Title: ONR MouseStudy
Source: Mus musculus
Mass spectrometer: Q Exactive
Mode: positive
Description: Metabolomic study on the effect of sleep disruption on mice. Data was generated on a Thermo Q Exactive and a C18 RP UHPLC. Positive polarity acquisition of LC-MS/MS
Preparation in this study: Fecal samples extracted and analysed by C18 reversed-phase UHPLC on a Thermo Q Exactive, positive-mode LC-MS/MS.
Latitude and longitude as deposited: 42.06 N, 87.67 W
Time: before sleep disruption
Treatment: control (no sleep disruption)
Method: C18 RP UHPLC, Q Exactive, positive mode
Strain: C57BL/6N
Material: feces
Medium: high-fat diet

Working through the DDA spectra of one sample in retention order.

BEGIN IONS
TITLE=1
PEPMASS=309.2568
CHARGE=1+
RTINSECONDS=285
81.070 5 C6H9+
95.085 5 C7H11+
107.086 7 C8H11+
145.101 46 C11H13+
146.104 6
147.117 7 C11H15+
149.133 18 C11H17+
161.132 6 C12H17+
199.148 8 C15H19+
201.164 10 C15H21+
213.164 7 C16H21+ loss of C7H12
215.180 8 C16H23+ loss of C7H10
227.179 6 C17H23+ loss of C6H10
309.257 100 C23H33+ precursor
END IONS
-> Composition C23H33+; not identified further. May be an in-source fragment.

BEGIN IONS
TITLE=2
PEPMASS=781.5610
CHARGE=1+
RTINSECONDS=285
145.101 27 C11H13+
149.133 8 C11H17+
245.153 6 C16H21O2+
309.257 100 C23H33+
310.260 18
319.242 10 C24H31+
337.253 24 C24H33O+
338.256 6
355.264 77 C24H35O2+
356.267 17
373.274 92 C24H37O3+
374.277 20
391.285 30 C24H39O4+
392.290 6
END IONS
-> Composition C48H77O8+; not identified further. Class: Steroids and steroid derivatives.

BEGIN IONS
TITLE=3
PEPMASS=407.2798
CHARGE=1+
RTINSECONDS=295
81.070 38 C6H9+
95.085 62 C7H11+
107.085 18 C8H11+
108.044 41
109.101 35 C8H13+
121.101 18 C9H13+
126.022 57
126.055 47
325.252 47 C23H33O+ loss of CH6O4
335.237 34 C24H31O+ loss of H8O4
353.248 100 C24H33O2+ loss of 3 H2O
354.252 33
371.258 96 C24H35O3+ loss of 2 H2O
372.261 34
END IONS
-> Ion C24H39O5+, likely [M+H]+ of C24H38O5; structure open. Class: Steroids and steroid derivatives.

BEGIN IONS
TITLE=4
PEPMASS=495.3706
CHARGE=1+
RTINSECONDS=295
69.070 8 C5H9+
81.070 19 C6H9+
93.070 9 C7H9+
95.085 17 C7H11+
109.101 15 C8H13+
121.101 8 C9H13+
123.117 10 C9H15+
135.116 8 C10H15+
149.096 11 C10H13O+
165.091 100 C10H13O2+
166.094 10
184.073 26 C9H12O4+•
203.106 8 C13H15O2+
205.122 20 C13H17O2+
END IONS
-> Ion C29H51O6+, likely [M+H]+ of C29H50O6; structure open. Class: Prenol lipids.

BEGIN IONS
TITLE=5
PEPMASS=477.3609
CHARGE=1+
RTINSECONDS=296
81.070 23 C6H9+
85.051 18
95.085 18 C7H11+
107.085 12 C8H11+
109.101 18 C8H13+
123.117 11 C9H15+
165.091 100 C10H13O2+
166.094 11
205.122 20 C13H17O2+
413.238 13
431.247 26
432.252 10
449.257 37
450.261 10
END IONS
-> Ion C29H49O5+, likely [M+H]+ of C29H48O5; structure open. Class: Prenol lipids.

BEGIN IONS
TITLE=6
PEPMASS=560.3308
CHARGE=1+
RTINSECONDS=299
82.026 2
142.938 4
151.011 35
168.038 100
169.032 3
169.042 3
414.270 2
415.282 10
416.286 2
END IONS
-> No annotation.

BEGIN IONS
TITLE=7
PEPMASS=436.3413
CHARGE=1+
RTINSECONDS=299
81.070 26 C6H9+
93.069 48 C7H9+
95.085 100 C7H11+
105.070 30 C8H9+
107.085 28 C8H11+
109.101 50 C8H13+
119.085 58 C9H11+
121.101 31 C9H13+
135.117 27 C10H15+
145.102 54
187.148 27 C14H19+
201.163 27 C15H21+
400.329 35
436.340 73 C26H46NO4+ precursor
END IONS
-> Composition C26H46NO4+; not identified further.

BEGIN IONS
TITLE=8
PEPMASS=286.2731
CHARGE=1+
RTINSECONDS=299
56.050 7 C3H6N+
57.070 8 C4H9+
60.045 16 C2H6NO+
69.070 6 C5H9+
71.086 7 C5H11+
81.070 8 C6H9+
83.086 7 C6H11+
95.086 11 C7H11+
240.268 10 C16H34N+ loss of CH2O2
256.263 42 C16H34NO+ loss of CH2O
257.266 7
268.263 30 C17H34NO+ loss of H2O
269.267 8
286.274 100 C17H36NO2+ precursor
END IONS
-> Composition C17H36NO2+; not identified further. Class: Organooxygen compounds.
